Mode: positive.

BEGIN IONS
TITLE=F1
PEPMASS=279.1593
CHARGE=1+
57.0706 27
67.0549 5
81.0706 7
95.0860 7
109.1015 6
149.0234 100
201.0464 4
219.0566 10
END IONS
[M+H]+ of C16H22O4. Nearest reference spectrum Dibutyl phthalate, CCCCOC(=O)c1ccccc1C(=O)OCCCC; the fit is partial, so an isomer is as likely. Compound class: Benzenoids > Benzene and substituted derivatives. Observed at 714 s.
Peak formulas, by exact mass: m/z 57.0706 C4H9+ | m/z 67.0549 C5H7+ | m/z 81.0706 C6H9+ | m/z 95.0860 C7H11+ | m/z 109.1015 C8H13+ | m/z 149.0234 C8H5O3+

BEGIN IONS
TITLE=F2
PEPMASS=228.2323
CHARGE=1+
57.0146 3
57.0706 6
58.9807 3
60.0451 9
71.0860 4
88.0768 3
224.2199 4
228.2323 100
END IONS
Ion C14H30NO+, likely [M+H]+ of C14H29NO; structure open. Estimated probability 0.92. Observed at 96 s.
Chance of each structure for C14H29NO [M+H]+: 50% N-dodecylacetamide, CCCCCCCCCCCCNC(C)=O | 3% CC(=O)NCCCCCCCCCC(C)C (in silico) | 47% none of these
Peak formulas, by exact mass: m/z 57.0706 C4H9+ | m/z 60.0451 C2H6NO+ | m/z 71.0860 C5H11+ | m/z 88.0768 C4H10NO+ | m/z 228.2323 precursor

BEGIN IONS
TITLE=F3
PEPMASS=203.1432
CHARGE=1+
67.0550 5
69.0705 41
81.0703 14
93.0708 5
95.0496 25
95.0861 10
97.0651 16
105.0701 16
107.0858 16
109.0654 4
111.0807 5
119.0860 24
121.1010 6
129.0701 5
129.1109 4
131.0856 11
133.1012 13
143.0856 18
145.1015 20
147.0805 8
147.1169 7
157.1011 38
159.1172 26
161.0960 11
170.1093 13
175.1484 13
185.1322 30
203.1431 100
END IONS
Ion formula C14H19O+; adduct and structure open. Estimated probability 1.00. Observed at 684 s.
Peak formulas, by exact mass: m/z 67.0550 C5H7+ | m/z 69.0705 C5H9+ | m/z 81.0703 C6H9+ | m/z 93.0708 C7H9+ | m/z 95.0496 C6H7O+ | m/z 95.0861 C7H11+ | m/z 97.0651 C6H9O+ | m/z 105.0701 C8H9+ | m/z 107.0858 C8H11+ | m/z 109.0654 C7H9O+ | m/z 111.0807 C7H11O+ | m/z 119.0860 C9H11+ | m/z 121.1010 C9H13+ | m/z 129.0701 C10H9+ | m/z 131.0856 C10H11+ | m/z 133.1012 C10H13+ | m/z 143.0856 C11H11+ | m/z 145.1015 C11H13+ | m/z 147.0805 C10H11O+ | m/z 147.1169 C11H15+ | m/z 157.1011 C12H13+ | m/z 159.1172 C12H15+ | m/z 161.0960 C11H13O+ | m/z 170.1093 C13H14+• | m/z 175.1484 C13H19+ | m/z 185.1322 C14H17+ | m/z 203.1431 precursor

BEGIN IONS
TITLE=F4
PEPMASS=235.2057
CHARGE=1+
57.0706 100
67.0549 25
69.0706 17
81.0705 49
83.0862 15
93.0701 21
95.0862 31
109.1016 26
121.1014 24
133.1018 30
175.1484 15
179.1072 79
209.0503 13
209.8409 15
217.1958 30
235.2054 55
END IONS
Ion formula C16H27O+; adduct and structure open. Estimated probability 0.99. Observed at 730 s.
Peak formulas, by exact mass: m/z 57.0706 C4H9+ | m/z 67.0549 C5H7+ | m/z 69.0706 C5H9+ | m/z 81.0705 C6H9+ | m/z 83.0862 C6H11+ | m/z 93.0701 C7H9+ | m/z 95.0862 C7H11+ | m/z 109.1016 C8H13+ | m/z 121.1014 C9H13+ | m/z 133.1018 C10H13+ | m/z 175.1484 C13H19+ | m/z 217.1958 C16H25+ | m/z 235.2054 precursor

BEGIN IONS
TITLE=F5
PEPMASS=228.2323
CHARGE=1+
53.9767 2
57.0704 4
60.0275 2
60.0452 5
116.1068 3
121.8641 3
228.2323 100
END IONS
Ion C14H30NO+, likely [M+H]+ of C14H29NO; structure open. Estimated probability 0.91. Observed at 159 s.
Chance of each structure for C14H29NO [M+H]+: 46% Tetradecanamide, CCCCCCCCCCCCCC(N)=O | 4% N-dodecylacetamide, CCCCCCCCCCCCNC(C)=O | 50% none of these
Peak formulas, by exact mass: m/z 57.0704 C4H9+ | m/z 60.0452 C2H6NO+ | m/z 116.1068 C6H14NO+ | m/z 228.2323 precursor

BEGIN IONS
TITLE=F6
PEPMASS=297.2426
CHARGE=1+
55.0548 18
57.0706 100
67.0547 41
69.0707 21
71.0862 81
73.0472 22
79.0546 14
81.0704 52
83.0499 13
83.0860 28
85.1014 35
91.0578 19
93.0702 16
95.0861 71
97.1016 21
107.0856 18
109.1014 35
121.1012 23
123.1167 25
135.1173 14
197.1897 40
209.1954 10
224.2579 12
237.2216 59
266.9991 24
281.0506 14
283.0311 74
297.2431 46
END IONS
Ion formula C18H33O3+; adduct and structure open. Estimated probability 1.00. Observed at 714 s.
Peak formulas, by exact mass: m/z 55.0548 C4H7+ | m/z 57.0706 C4H9+ | m/z 67.0547 C5H7+ | m/z 69.0707 C5H9+ | m/z 71.0862 C5H11+ | m/z 79.0546 C6H7+ | m/z 81.0704 C6H9+ | m/z 83.0499 C5H7O+ | m/z 83.0860 C6H11+ | m/z 85.1014 C6H13+ | m/z 93.0702 C7H9+ | m/z 95.0861 C7H11+ | m/z 97.1016 C7H13+ | m/z 107.0856 C8H11+ | m/z 109.1014 C8H13+ | m/z 121.1012 C9H13+ | m/z 123.1167 C9H15+ | m/z 135.1173 C10H15+ | m/z 197.1897 C13H25O+ | m/z 237.2216 C16H29O+ | m/z 297.2431 precursor

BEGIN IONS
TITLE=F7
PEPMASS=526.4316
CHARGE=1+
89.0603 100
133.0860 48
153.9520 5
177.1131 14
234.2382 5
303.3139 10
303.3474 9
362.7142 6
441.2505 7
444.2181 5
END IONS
Ion C27H60NO8+, likely [M+NH4]+ of C27H56O8; structure open. Likely class: Organooxygen compounds. Estimated probability 0.93. Observed at 738 s.
Chance of each structure for C27H56O8 [M+NH4]+: 19% CCCCCCCCCCCCCOCCOCCOCCOCCOCCOCCOCCO | 10% CCCCCCCCCCCC(C)OCCOCCOCCOCCOCCOCCOCCO (in silico) | 71% none of these

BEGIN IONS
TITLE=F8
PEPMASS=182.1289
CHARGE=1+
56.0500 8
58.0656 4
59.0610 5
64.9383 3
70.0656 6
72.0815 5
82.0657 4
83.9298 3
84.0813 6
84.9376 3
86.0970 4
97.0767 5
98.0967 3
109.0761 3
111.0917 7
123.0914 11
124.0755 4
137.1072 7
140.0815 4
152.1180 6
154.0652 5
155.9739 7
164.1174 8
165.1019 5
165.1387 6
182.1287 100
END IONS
Ion formula C9H16N3O+; adduct and structure open. Estimated probability 0.98. Observed at 979 s.
Peak formulas, by exact mass: m/z 56.0500 C3H6N+ | m/z 58.0656 C3H8N+ | m/z 59.0610 C2H7N2+ | m/z 70.0656 C4H8N+ | m/z 72.0815 C4H10N+ | m/z 82.0657 C5H8N+ | m/z 84.0813 C5H10N+ | m/z 86.0970 C5H12N+ | m/z 97.0767 C5H9N2+ | m/z 98.0967 C6H12N+ | m/z 109.0761 C6H9N2+ | m/z 111.0917 C6H11N2+ | m/z 123.0914 C7H11N2+ | m/z 124.0755 C7H10NO+ | m/z 137.1072 C8H13N2+ | m/z 140.0815 C6H10N3O+ | m/z 152.1180 C8H14N3+ | m/z 165.1019 C9H13N2O+ | m/z 182.1287 precursor

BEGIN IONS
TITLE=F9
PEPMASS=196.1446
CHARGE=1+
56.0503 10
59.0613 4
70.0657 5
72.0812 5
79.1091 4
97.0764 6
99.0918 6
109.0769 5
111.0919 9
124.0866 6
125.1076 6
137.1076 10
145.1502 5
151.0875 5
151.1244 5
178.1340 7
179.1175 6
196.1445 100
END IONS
Ion formula C10H18N3O+; adduct and structure open. Estimated probability 0.91. Observed at 983 s.
Peak formulas, by exact mass: m/z 56.0503 C3H6N+ | m/z 59.0613 C2H7N2+ | m/z 70.0657 C4H8N+ | m/z 72.0812 C4H10N+ | m/z 97.0764 C5H9N2+ | m/z 99.0918 C5H11N2+ | m/z 109.0769 C6H9N2+ | m/z 111.0919 C6H11N2+ | m/z 124.0866 C6H10N3+ | m/z 125.1076 C7H13N2+ | m/z 137.1076 C8H13N2+ | m/z 151.0875 C8H11N2O+ | m/z 151.1244 C9H15N2+ | m/z 178.1340 C10H16N3+ | m/z 179.1175 C10H15N2O+ | m/z 196.1445 precursor

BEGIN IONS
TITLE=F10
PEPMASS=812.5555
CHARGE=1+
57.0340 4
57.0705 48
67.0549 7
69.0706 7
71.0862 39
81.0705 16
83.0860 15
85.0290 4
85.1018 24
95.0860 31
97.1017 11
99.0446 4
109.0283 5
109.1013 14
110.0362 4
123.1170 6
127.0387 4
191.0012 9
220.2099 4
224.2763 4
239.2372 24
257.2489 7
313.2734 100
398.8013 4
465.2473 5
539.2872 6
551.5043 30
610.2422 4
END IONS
Head-group and chain ions give sulfoquinovosyldiacylglycerol: SQDG 16:0_16:0, C41H78O12S, [M+NH4]+. Observed at 797 s.
Peak formulas, by exact mass: m/z 57.0705 C4H9+ | m/z 67.0549 C5H7+ | m/z 69.0706 C5H9+ | m/z 71.0862 C5H11+ | m/z 81.0705 C6H9+ | m/z 83.0860 C6H11+ | m/z 85.0290 C4H5O2+ | m/z 85.1018 C6H13+ | m/z 95.0860 C7H11+ | m/z 97.1017 C7H13+ | m/z 109.0283 C6H5O2+ | m/z 109.1013 C8H13+ | m/z 123.1170 C9H15+ | m/z 191.0012 C6H7O5S+ | m/z 239.2372 C16H31O+ | m/z 257.2489 C16H33O2+ | m/z 551.5043 C35H67O4+

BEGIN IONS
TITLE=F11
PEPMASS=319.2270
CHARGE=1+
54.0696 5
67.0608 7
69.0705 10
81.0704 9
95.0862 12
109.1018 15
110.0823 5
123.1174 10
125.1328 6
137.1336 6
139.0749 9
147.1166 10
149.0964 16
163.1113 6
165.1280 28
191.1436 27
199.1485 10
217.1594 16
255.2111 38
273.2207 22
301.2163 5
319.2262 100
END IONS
Ion C20H31O3+, likely [M+H]+ of C20H30O3; structure open. Likely class: Prenol lipids. Estimated probability 0.91. Observed at 702 s.
Peak formulas, by exact mass: m/z 69.0705 C5H9+ | m/z 81.0704 C6H9+ | m/z 95.0862 C7H11+ | m/z 109.1018 C8H13+ | m/z 123.1174 C9H15+ | m/z 125.1328 C9H17+ | m/z 137.1336 C10H17+ | m/z 139.0749 C8H11O2+ | m/z 147.1166 C11H15+ | m/z 149.0964 C10H13O+ | m/z 163.1113 C11H15O+ | m/z 165.1280 C11H17O+ | m/z 191.1436 C13H19O+ | m/z 199.1485 C15H19+ | m/z 217.1594 C15H21O+ | m/z 255.2111 C19H27+ | m/z 301.2163 C20H29O2+ | m/z 319.2262 precursor

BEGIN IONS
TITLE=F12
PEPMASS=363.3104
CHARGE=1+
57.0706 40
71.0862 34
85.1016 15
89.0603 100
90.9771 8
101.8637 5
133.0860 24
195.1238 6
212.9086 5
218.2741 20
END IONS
C20H42O5, [M+H]+: 3,6,9,12-Tetraoxatetracosan-1-ol or an isomer (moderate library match). CCCCCCCCCCCCOCCOCCOCCOCCO Chain isomers are possible. Observed at 732 s.
Peak formulas, by exact mass: m/z 57.0706 C4H9+ | m/z 71.0862 C5H11+ | m/z 85.1016 C6H13+ | m/z 195.1238 C8H19O5+

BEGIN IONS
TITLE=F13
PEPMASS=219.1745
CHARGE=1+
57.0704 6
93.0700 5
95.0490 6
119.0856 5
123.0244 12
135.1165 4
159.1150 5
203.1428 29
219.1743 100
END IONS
Ion formula C15H23O+; adduct and structure open. Estimated probability 1.00. Observed at 670 s.
Chance of each structure: 30% 3,5-Di-tert-butyl-4-hydroxybenzyl alcohol, CC(C)(C)c1cc(CO)cc(C(C)(C)C)c1O as [M+H-H2O]+ | 6% 3,5-Di-tert-butylbenzaldehyde, CC(C)(C)c1cc(C=O)cc(C(C)(C)C)c1 as [M+H]+ | 64% none of these
Peak formulas, by exact mass: m/z 57.0704 C4H9+ | m/z 93.0700 C7H9+ | m/z 95.0490 C6H7O+ | m/z 119.0856 C9H11+ | m/z 135.1165 C10H15+ | m/z 203.1428 C14H19O+ | m/z 219.1743 precursor

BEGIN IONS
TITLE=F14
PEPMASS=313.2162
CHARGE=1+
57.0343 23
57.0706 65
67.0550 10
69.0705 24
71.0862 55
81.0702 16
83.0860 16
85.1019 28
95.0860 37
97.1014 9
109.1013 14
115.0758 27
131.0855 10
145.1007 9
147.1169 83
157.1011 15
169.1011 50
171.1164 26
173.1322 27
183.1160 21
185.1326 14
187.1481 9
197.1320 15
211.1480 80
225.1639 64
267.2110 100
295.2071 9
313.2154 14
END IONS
Ion formula C21H29O2+; adduct and structure open. Likely class: Prenol lipids. Estimated probability 1.00. Observed at 730 s.
Peak formulas, by exact mass: m/z 57.0343 C3H5O+ | m/z 57.0706 C4H9+ | m/z 67.0550 C5H7+ | m/z 69.0705 C5H9+ | m/z 71.0862 C5H11+ | m/z 81.0702 C6H9+ | m/z 83.0860 C6H11+ | m/z 85.1019 C6H13+ | m/z 95.0860 C7H11+ | m/z 97.1014 C7H13+ | m/z 109.1013 C8H13+ | m/z 115.0758 C6H11O2+ | m/z 131.0855 C10H11+ | m/z 145.1007 C11H13+ | m/z 147.1169 C11H15+ | m/z 157.1011 C12H13+ | m/z 169.1011 C13H13+ | m/z 173.1322 C13H17+ | m/z 185.1326 C14H17+ | m/z 187.1481 C14H19+ | m/z 211.1480 C16H19+ | m/z 225.1639 C17H21+ | m/z 267.2110 C20H27+ | m/z 295.2071 C21H27O+ | m/z 313.2154 precursor

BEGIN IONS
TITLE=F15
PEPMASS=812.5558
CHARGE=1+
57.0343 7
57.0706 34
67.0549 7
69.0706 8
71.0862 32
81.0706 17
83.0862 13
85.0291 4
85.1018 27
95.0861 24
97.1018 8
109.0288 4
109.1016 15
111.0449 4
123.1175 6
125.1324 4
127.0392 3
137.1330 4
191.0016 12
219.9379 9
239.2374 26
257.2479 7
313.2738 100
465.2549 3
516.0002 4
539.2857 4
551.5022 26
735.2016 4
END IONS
Lipid: SQDG 16:0_16:0 (C41H78O12S, [M+NH4]+). Branching and the place of the chain on the backbone are not determined. Observed at 751 s.
Peak formulas, by exact mass: m/z 57.0343 C3H5O+ | m/z 57.0706 C4H9+ | m/z 67.0549 C5H7+ | m/z 69.0706 C5H9+ | m/z 71.0862 C5H11+ | m/z 81.0706 C6H9+ | m/z 83.0862 C6H11+ | m/z 85.0291 C4H5O2+ | m/z 85.1018 C6H13+ | m/z 95.0861 C7H11+ | m/z 97.1018 C7H13+ | m/z 109.1016 C8H13+ | m/z 123.1175 C9H15+ | m/z 191.0016 C6H7O5S+ | m/z 239.2374 C16H31O+ | m/z 257.2479 C16H33O2+ | m/z 313.2738 C19H37O3+

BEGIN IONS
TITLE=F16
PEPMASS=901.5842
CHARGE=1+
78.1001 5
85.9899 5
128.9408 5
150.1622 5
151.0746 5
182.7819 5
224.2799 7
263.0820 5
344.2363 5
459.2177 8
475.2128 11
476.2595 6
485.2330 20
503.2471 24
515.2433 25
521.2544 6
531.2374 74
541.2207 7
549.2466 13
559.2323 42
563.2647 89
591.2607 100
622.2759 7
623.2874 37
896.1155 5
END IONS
Ion C56H77N4O6+, likely [M+H]+ of C56H76N4O6; structure open. Likely class: Tetrapyrroles and derivatives. Estimated probability 0.93. Observed at 812 s.
Peak formulas, by exact mass: m/z 263.0820 C16H11N2O2+ | m/z 459.2177 C29H31O5+ | m/z 476.2595 C33H34NO2+ | m/z 485.2330 C31H33O5+ | m/z 531.2374 C30H33N3O6+• | m/z 591.2607 C35H35N4O5+ | m/z 623.2874 C36H39N4O6+

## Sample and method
Acquired on: Q Exactive HF
Run type: blank
Method: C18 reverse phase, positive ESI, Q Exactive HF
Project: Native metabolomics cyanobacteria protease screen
